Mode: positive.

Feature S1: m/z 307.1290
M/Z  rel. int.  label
85.0290  4  C4H5O2+
111.0444  4  C6H7O2+
245.1289  5  C14H17N2O2+ (loss of CH2O3)
261.1235  7  C14H17N2O3+ (loss of CH2O2)
271.1073  4  C15H15N2O3+ (loss of 2 H2O)
289.0818  5
289.1185  22  C15H17N2O4+ (loss of H2O)
289.1515  4
290.1036  4  C15H16NO5+ (loss of NH3)
307.1296  100  C15H19N2O5+ (precursor)
Interpretation: The ion is C15H19N2O5+. Confidence 1.00. Retention 100 s.

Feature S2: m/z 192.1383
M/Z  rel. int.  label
91.0549  4  C7H7+
100.0761  6  C5H10NO+ (loss of C7H8)
109.0651  4  C7H9O+ (loss of C5H9N)
119.0495  100  C8H7O+ (loss of C4H11N)
133.0649  3
146.0603  5
146.0967  2
164.0704  2
174.0902  2
192.1383  87  C12H18NO+ (precursor)
Interpretation: The ion is C12H18NO+. Likely class: Benzene and substituted derivatives. Confidence 1.00. Retention 104 s.

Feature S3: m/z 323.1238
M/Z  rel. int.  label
259.1064  9  C11H17NO6+•
261.1251  8
273.0872  9  C14H13N2O4+ (loss of CH6O2)
277.1187  19  C14H17N2O4+ (loss of CH2O2)
287.1034  13  C15H15N2O4+ (loss of 2 H2O)
291.0978  11  C14H15N2O5+ (loss of CH4O)
305.1137  37  C15H17N2O5+ (loss of H2O)
305.1502  12
306.0990  8
323.1247  100  C15H19N2O6+ (precursor)
Interpretation: The ion is C15H19N2O6+. Confidence 0.99. Retention 105 s.

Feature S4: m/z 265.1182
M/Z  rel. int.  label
159.0803  3  C11H11O+
219.1161  7
220.0971  4  C12H14NO3+ (loss of CH3NO)
221.1291  4  C12H17N2O2+ (loss of CO2)
229.0991  6
247.0249  3
247.0694  4
247.1082  28  C13H15N2O3+ (loss of H2O)
247.1451  8
265.1195  100  C13H17N2O4+ (precursor)
Interpretation: The ion is C13H17N2O4+. Confidence 0.99. Retention 105 s.

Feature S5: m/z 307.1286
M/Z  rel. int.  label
173.0966  3  C12H13O+
245.1293  6  C14H17N2O2+ (loss of CH2O3)
261.0883  5  C13H13N2O4+ (loss of C2H6O)
261.1239  7  C14H17N2O3+ (loss of CH2O2)
263.1397  4  C14H19N2O3+ (loss of CO2)
271.1075  5  C15H15N2O3+ (loss of 2 H2O)
289.0816  5
289.1186  28  C15H17N2O4+ (loss of H2O)
289.1533  6
307.1299  100  C15H19N2O5+ (precursor)
Interpretation: The ion is C15H19N2O5+. Confidence 1.00. Retention 107 s.

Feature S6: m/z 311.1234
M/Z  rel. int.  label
110.0604  11  C6H8NO+
136.0757  22  C8H10NO+
247.1067  14
248.0912  17
265.1178  23
275.1017  17
293.1139  62  C14H17N2O5+ (loss of H2O)
293.1515  25
294.0985  22  C14H16NO6+ (loss of NH3)
311.1248  100  C14H19N2O6+ (precursor)
Interpretation: The ion is C14H19N2O6+. Confidence 1.00. Retention 107 s.

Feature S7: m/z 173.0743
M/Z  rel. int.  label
84.0813  2
86.0971  1
100.0762  5  C5H10NO+ (loss of C2H3NS)
113.0238  1
117.0120  24  C3H5N2OS+ (loss of C4H8)
117.0699  2
127.0867  4  C6H11N2O+ (loss of CH2S)
145.0431  72  C5H9N2OS+ (loss of C2H4)
145.1013  2
173.0744  100  C7H13N2OS+ (precursor)
Interpretation: Likely formula C7H12N2OS ([M+H]+, ion C7H13N2OS+). Confidence 0.93. Retention 109 s.

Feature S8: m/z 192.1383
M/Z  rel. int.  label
91.0546  4  C7H7+
100.0761  7  C5H10NO+ (loss of C7H8)
109.0652  5  C7H9O+ (loss of C5H9N)
119.0494  100  C8H7O+ (loss of C4H11N)
133.0651  4
146.0601  5
146.0965  2
164.0697  3
174.0902  3
192.1383  93  C12H18NO+ (precursor)
Interpretation: The ion is C12H18NO+. Likely class: Benzene and substituted derivatives. Confidence 1.00. Retention 110 s.

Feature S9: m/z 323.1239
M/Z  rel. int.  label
259.1059  8  C11H17NO6+•
261.1236  11  C14H17N2O3+ (loss of CH2O3)
263.1039  10  C13H15N2O4+ (loss of C2H4O2)
277.1184  13  C14H17N2O4+ (loss of CH2O2)
287.1024  14  C15H15N2O4+ (loss of 2 H2O)
291.0995  12
305.1133  47  C15H17N2O5+ (loss of H2O)
305.1495  11
306.0987  8  C15H16NO6+ (loss of NH3)
323.1246  100  C15H19N2O6+ (precursor)
Interpretation: Ion formula probably C15H19N2O6+. Confidence 0.84. Retention 110 s.

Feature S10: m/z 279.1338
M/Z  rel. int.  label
84.0814  5  C5H10N+
136.0755  6  C8H10NO+
149.0233  7  C8H5O3+
152.0710  5  C8H10NO2+
215.1383  9
233.1303  9
247.1071  5
261.0875  10
261.1238  18  C14H17N2O3+ (loss of H2O)
279.1358  100  C14H19N2O4+ (precursor)
Interpretation: The ion is C14H19N2O4+. Confidence 0.97. Retention 111 s.

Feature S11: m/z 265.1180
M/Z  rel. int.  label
203.1189  4  C12H15N2O+ (loss of CH2O3)
219.1150  8
220.0973  3  C12H14NO3+ (loss of CH3NO)
221.1287  4  C12H17N2O2+ (loss of CO2)
229.0987  9
247.0700  4
247.1082  29  C13H15N2O3+ (loss of H2O)
247.1451  7
248.0922  4  C13H14NO4+ (loss of NH3)
265.1191  100  C13H17N2O4+ (precursor)
Interpretation: The ion is C13H17N2O4+. Possibly formed in the source. Confidence 0.99. Retention 112 s.

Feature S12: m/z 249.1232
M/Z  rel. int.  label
119.0860  3  C9H11+
187.1236  3  C12H15N2+ (loss of CH2O3)
203.1193  11  C12H15N2O+ (loss of CH2O2)
221.1299  3  C12H17N2O2+ (loss of CO)
231.0405  3
231.0795  9
231.1133  43  C13H15N2O2+ (loss of H2O)
231.1495  3
232.0977  3  C13H14NO3+ (loss of NH3)
249.1243  100  C13H17N2O3+ (precursor)
Interpretation: Level 4: C13H17N2O3+. Retention 113 s.

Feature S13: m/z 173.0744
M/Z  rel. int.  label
81.0342  1
84.0815  2
100.0762  3
113.0238  1
113.0602  1
117.0120  23  C3H5N2OS+ (loss of C4H8)
127.0868  3
145.0431  74  C5H9N2OS+ (loss of C2H4)
145.1013  1
173.0743  100  C7H13N2OS+ (precursor)
Interpretation: The ion is C7H13N2OS+. Confidence 1.00. Retention 114 s.

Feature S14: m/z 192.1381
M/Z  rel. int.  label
91.0547  4
100.0761  5  C5H10NO+ (loss of C7H8)
109.0652  4
119.0494  99  C8H7O+ (loss of C4H11N)
133.0649  3
146.0604  7
146.0960  4  C10H12N+ (loss of C2H6O)
164.0705  4
174.0901  4
192.1383  100  C12H18NO+ (precursor)
Interpretation: The ion is C12H18NO+. Likely class: Benzene and substituted derivatives. Confidence 1.00. Retention 116 s.

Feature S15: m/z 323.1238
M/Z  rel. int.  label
259.1059  8  C11H17NO6+•
273.0875  11  C14H13N2O4+ (loss of CH6O2)
277.1184  15  C14H17N2O4+ (loss of CH2O2)
287.1017  14
291.0977  14  C14H15N2O5+ (loss of CH4O)
305.0739  8
305.1134  48  C15H17N2O5+ (loss of H2O)
305.1500  15
306.0981  8  C15H16NO6+ (loss of NH3)
323.1241  100  C15H19N2O6+ (precursor)
Interpretation: The ion is C15H19N2O6+. Confidence 0.99. Retention 117 s.

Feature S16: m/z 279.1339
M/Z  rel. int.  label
84.0813  8  C5H10N+
136.0756  5  C8H10NO+
152.0703  7  C8H10NO2+
215.1392  9
233.1321  7
235.1441  4  C13H19N2O2+ (loss of CO2)
247.1075  8  C13H15N2O3+ (loss of CH4O)
261.0870  7
261.1237  20  C14H17N2O3+ (loss of H2O)
279.1353  100  C14H19N2O4+ (precursor)
Interpretation: Likely formula C14H18N2O4 ([M+H]+, ion C14H19N2O4+). Confidence 0.83. Retention 117 s.

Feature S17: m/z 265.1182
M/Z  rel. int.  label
203.1194  4
219.1156  8
221.1291  4  C12H17N2O2+ (loss of CO2)
229.0979  10  C13H13N2O2+ (loss of 2 H2O)
247.0230  4
247.0709  4
247.1083  30  C13H15N2O3+ (loss of H2O)
247.1455  7
248.0912  3
265.1194  100  C13H17N2O4+ (precursor)
Interpretation: The ion is C13H17N2O4+. Confidence 0.99. Retention 118 s.

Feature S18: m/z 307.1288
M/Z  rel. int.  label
229.0976  4  C13H13N2O2+ (loss of C2H6O3)
245.1290  7  C14H17N2O2+ (loss of CH2O3)
261.0862  5
261.1239  7  C14H17N2O3+ (loss of CH2O2)
263.1387  6  C14H19N2O3+ (loss of CO2)
289.0350  4
289.0806  7
289.1188  34  C15H17N2O4+ (loss of H2O)
290.1033  4  C15H16NO5+ (loss of NH3)
307.1299  100  C15H19N2O5+ (precursor)
Interpretation: The ion is C15H19N2O5+. Confidence 1.00. Retention 119 s.

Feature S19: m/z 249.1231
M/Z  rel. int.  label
105.0703  3  C8H9+
203.0818  3  C11H11N2O2+ (loss of C2H6O)
203.1193  9  C12H15N2O+ (loss of CH2O2)
204.1027  2  C12H14NO2+ (loss of CH3NO)
216.0896  3
231.0397  3
231.0784  9
231.1132  46  C13H15N2O2+ (loss of H2O)
231.1489  7
249.1240  100  C13H17N2O3+ (precursor)
Interpretation: Ion formula probably C13H17N2O3+. This ion alone may not settle the call. Confidence 0.69. Retention 119 s.

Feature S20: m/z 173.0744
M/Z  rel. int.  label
86.0970  2
99.0445  2
100.0761  2
117.0121  23  C3H5N2OS+ (loss of C4H8)
127.0757  2
127.0869  2
145.0431  72  C5H9N2OS+ (loss of C2H4)
145.0654  2
145.1010  2
173.0743  100  C7H13N2OS+ (precursor)
Interpretation: Likely formula C7H12N2OS ([M+H]+, ion C7H13N2OS+). Confidence 0.93. Retention 120 s.

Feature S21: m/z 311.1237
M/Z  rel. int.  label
136.0758  19  C8H10NO+
248.0914  18  C13H14NO4+ (loss of CH5NO2)
249.1245  13  C13H17N2O3+ (loss of CH2O3)
265.1183  20  C13H17N2O4+ (loss of CH2O2)
266.1020  14  C13H16NO5+ (loss of CH3NO)
275.1022  22
293.1134  70  C14H17N2O5+ (loss of H2O)
293.1513  30
294.0979  17  C14H16NO6+ (loss of NH3)
311.1243  100  C14H19N2O6+ (precursor)
Interpretation: The ion is C14H19N2O6+. Confidence 1.00. Retention 121 s.

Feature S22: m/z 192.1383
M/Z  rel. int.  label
91.0547  5  C7H7+
100.0761  6  C5H10NO+ (loss of C7H8)
109.0652  4  C7H9O+ (loss of C5H9N)
119.0494  100  C8H7O+ (loss of C4H11N)
146.0600  8
146.0963  4
164.0702  3
164.1070  3
174.0904  5
192.1383  94  C12H18NO+ (precursor)
Interpretation: The ion is C12H18NO+. Likely class: Benzene and substituted derivatives. Confidence 1.00. Retention 122 s.

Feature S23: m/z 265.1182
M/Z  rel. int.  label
120.0810  4  C8H10N+
203.1189  3  C12H15N2O+ (loss of CH2O3)
219.1152  8
221.1285  6  C12H17N2O2+ (loss of CO2)
229.0985  8  C13H13N2O2+ (loss of 2 H2O)
247.0701  4
247.1083  32  C13H15N2O3+ (loss of H2O)
247.1440  9
248.0899  4
265.1194  100  C13H17N2O4+ (precursor)
Interpretation: The ion is C13H17N2O4+. Confidence 0.99. Retention 124 s.

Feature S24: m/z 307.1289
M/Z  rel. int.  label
229.0976  4  C13H13N2O2+ (loss of C2H6O3)
243.1104  4  C11H17NO5+•
245.1287  6  C14H17N2O2+ (loss of CH2O3)
261.1235  11  C14H17N2O3+ (loss of CH2O2)
263.1393  5  C14H19N2O3+ (loss of CO2)
271.1077  5  C15H15N2O3+ (loss of 2 H2O)
289.0818  8
289.1186  29  C15H17N2O4+ (loss of H2O)
289.1534  4
307.1298  100  C15H19N2O5+ (precursor)
Interpretation: The ion is C15H19N2O5+. Confidence 1.00. Retention 125 s.

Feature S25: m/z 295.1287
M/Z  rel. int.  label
86.0971  13  C5H12N+
120.0812  14  C8H10N+
136.0759  8  C8H10NO+
232.0960  7
249.1238  12  C13H17N2O3+ (loss of CH2O2)
259.1108  7
277.0824  10
277.1186  38  C14H17N2O4+ (loss of H2O)
278.1004  8
295.1300  100  C14H19N2O5+ (precursor)
Interpretation: Likely formula C14H18N2O5 ([M+H]+, ion C14H19N2O5+). Confidence 0.76. Retention 128 s.

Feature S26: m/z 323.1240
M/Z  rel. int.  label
259.1054  10  C11H17NO6+•
261.1236  10  C14H17N2O3+ (loss of CH2O3)
273.0873  18  C14H13N2O4+ (loss of CH6O2)
277.1181  16  C14H17N2O4+ (loss of CH2O2)
287.1011  9
291.0983  28  C14H15N2O5+ (loss of CH4O)
305.1129  49  C15H17N2O5+ (loss of H2O)
305.1497  19
306.0945  9
323.1241  100  C15H19N2O6+ (precursor)
Interpretation: The ion is C15H19N2O6+. Confidence 0.99. Retention 129 s.

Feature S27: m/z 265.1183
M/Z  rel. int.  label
120.0812  5  C8H10N+
203.1169  5
219.1132  7  C12H15N2O2+ (loss of CH2O2)
221.1289  6  C12H17N2O2+ (loss of CO2)
229.0984  11  C13H13N2O2+ (loss of 2 H2O)
247.0713  5
247.1079  41  C13H15N2O3+ (loss of H2O)
247.1437  13
248.0905  5
265.1191  100  C13H17N2O4+ (precursor)
Interpretation: The ion is C13H17N2O4+. Confidence 0.99. Retention 130 s.

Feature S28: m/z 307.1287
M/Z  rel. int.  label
243.1121  5
245.1298  6  C14H17N2O2+ (loss of CH2O3)
261.0872  4  C13H13N2O4+ (loss of C2H6O)
261.1233  9  C14H17N2O3+ (loss of CH2O2)
263.1396  6  C14H19N2O3+ (loss of CO2)
271.1078  7  C15H15N2O3+ (loss of 2 H2O)
289.0811  7
289.1183  32  C15H17N2O4+ (loss of H2O)
289.1549  6
307.1297  100  C15H19N2O5+ (precursor)
Interpretation: The ion is C15H19N2O5+. Confidence 1.00. Retention 131 s.

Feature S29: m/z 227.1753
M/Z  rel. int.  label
95.0496  4  C6H7O+
96.0813  22  C6H10N+
114.0917  15  C6H12NO+
126.0553  5  C6H8NO2+
135.0807  4  C9H11O+ (loss of C3H12N2O)
163.0751  5
167.0701  5
181.0857  5
209.1650  21  C12H21N2O+ (loss of H2O)
227.1754  100  C12H23N2O2+ (precursor)
Interpretation: The ion is C12H23N2O2+. Confidence 1.00. Retention 135 s.

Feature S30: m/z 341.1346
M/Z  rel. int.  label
189.0551  21  C11H9O3+
189.0911  24  C12H13O2+
295.1280  26
305.1096  34
306.0956  26
323.0822  24
323.1235  78  C15H19N2O6+ (loss of H2O)
323.1620  22
324.1082  38  C15H18NO7+ (loss of NH3)
341.1339  100  C15H21N2O7+ (precursor)
Interpretation: The ion is C15H21N2O7+. Confidence 0.95. Retention 135 s.

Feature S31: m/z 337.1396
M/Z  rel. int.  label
164.0709  5  C9H10NO2+
273.1215  7  C12H19NO6+•
275.1391  6  C15H19N2O3+ (loss of CH2O3)
277.1186  5  C14H17N2O4+ (loss of C2H4O2)
291.1336  10  C15H19N2O4+ (loss of CH2O2)
301.1181  11  C16H17N2O4+ (loss of 2 H2O)
319.0915  10
319.1292  40  C16H19N2O5+ (loss of H2O)
320.1124  6
337.1403  100  C16H21N2O6+ (precursor)
Interpretation: Likely formula C16H20N2O6 ([M+H]+, ion C16H21N2O6+). Confidence 0.76. Retention 136 s.

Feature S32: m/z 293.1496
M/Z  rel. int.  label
136.0758  4  C8H10NO+
231.1145  5
247.1074  5  C13H15N2O3+ (loss of C2H6O)
247.1453  6  C14H19N2O2+ (loss of CH2O2)
249.1247  2  C13H17N2O3+ (loss of C2H4O)
257.0937  3
275.0654  3
275.1029  16
275.1392  18  C15H19N2O3+ (loss of H2O)
293.1509  100  C15H21N2O4+ (precursor)
Interpretation: The ion is C15H21N2O4+. Confidence 0.98. Retention 137 s.

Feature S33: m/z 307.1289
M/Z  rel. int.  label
146.0601  5  C9H8NO+
245.1286  9  C14H17N2O2+ (loss of CH2O3)
247.1078  4  C13H15N2O3+ (loss of C2H4O2)
261.1232  11  C14H17N2O3+ (loss of CH2O2)
263.1406  6
271.1077  7  C15H15N2O3+ (loss of 2 H2O)
289.0815  9
289.1184  31  C15H17N2O4+ (loss of H2O)
289.1544  7
307.1296  100  C15H19N2O5+ (precursor)
Interpretation: The ion is C15H19N2O5+. Confidence 1.00. Retention 137 s.

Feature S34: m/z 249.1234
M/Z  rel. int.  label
188.0940  4
203.0825  3  C11H11N2O2+ (loss of C2H6O)
203.1196  9
204.1030  3  C12H14NO2+ (loss of CH3NO)
216.0891  3
221.0933  3  C11H13N2O3+ (loss of C2H4)
231.0760  8
231.1133  65  C13H15N2O2+ (loss of H2O)
231.1483  10
249.1243  100  C13H17N2O3+ (precursor)
Interpretation: The ion is C13H17N2O3+. Confidence 1.00. Retention 138 s.

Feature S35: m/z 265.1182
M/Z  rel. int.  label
120.0809  8  C8H10N+
203.1191  6  C12H15N2O+ (loss of CH2O3)
219.1157  9
221.1287  6  C12H17N2O2+ (loss of CO2)
229.0983  13  C13H13N2O2+ (loss of 2 H2O)
247.0228  7
247.1079  44  C13H15N2O3+ (loss of H2O)
247.1439  15
248.0912  5
265.1191  100  C13H17N2O4+ (precursor)
Interpretation: The ion is C13H17N2O4+. Confidence 0.99. Retention 139 s.

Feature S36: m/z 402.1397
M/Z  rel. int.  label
275.0917  46  C15H15O5+
303.0868  49  C16H15O6+ (loss of CH9NO4)
303.1230  31
321.0975  62  C16H17O7+ (loss of CH7NO3)
321.1335  27
339.1081  54  C16H19O8+ (loss of CH5NO2)
349.0920  70  C17H17O8+ (loss of 2 H2O + NH3)
349.1293  37
367.1026  100  C17H19O9+ (loss of H2O + NH3)
385.1078  34
Interpretation: The ion is C17H24NO10+. Confidence 1.00. Retention 139 s.

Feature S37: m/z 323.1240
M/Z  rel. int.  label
259.1053  8  C11H17NO6+•
263.1029  8  C13H15N2O4+ (loss of C2H4O2)
273.0871  27  C14H13N2O4+ (loss of CH6O2)
277.1179  19  C14H17N2O4+ (loss of CH2O2)
287.1014  8
291.0981  45  C14H15N2O5+ (loss of CH4O)
305.1134  39  C15H17N2O5+ (loss of H2O)
305.1498  16
306.0987  8  C15H16NO6+ (loss of NH3)
323.1240  100  C15H19N2O6+ (precursor)
Interpretation: The ion is C15H19N2O6+. Confidence 0.99. Retention 140 s.

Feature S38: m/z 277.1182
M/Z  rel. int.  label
215.1185  11  C13H15N2O+ (loss of CH2O3)
231.0785  22
231.1137  35  C13H15N2O2+ (loss of CH2O2)
233.1286  8  C13H17N2O2+ (loss of CO2)
245.0923  5  C13H13N2O3+ (loss of CH4O)
259.0258  5
259.0718  14
259.1086  29  C14H15N2O3+ (loss of H2O)
259.1443  6
277.1194  100  C14H17N2O4+ (precursor)
Interpretation: The ion is C14H17N2O4+. Confidence 0.99. Retention 141 s.

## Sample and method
Source given for the study: environmental samples
MS platform: Q Exactive
Preparation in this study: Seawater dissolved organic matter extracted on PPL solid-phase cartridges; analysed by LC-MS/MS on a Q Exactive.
This injection: material: seawater dissolved organic matter (PPL extract); extract: PPL solid phase extraction; setting: coastal survey (MBHUI)
Title: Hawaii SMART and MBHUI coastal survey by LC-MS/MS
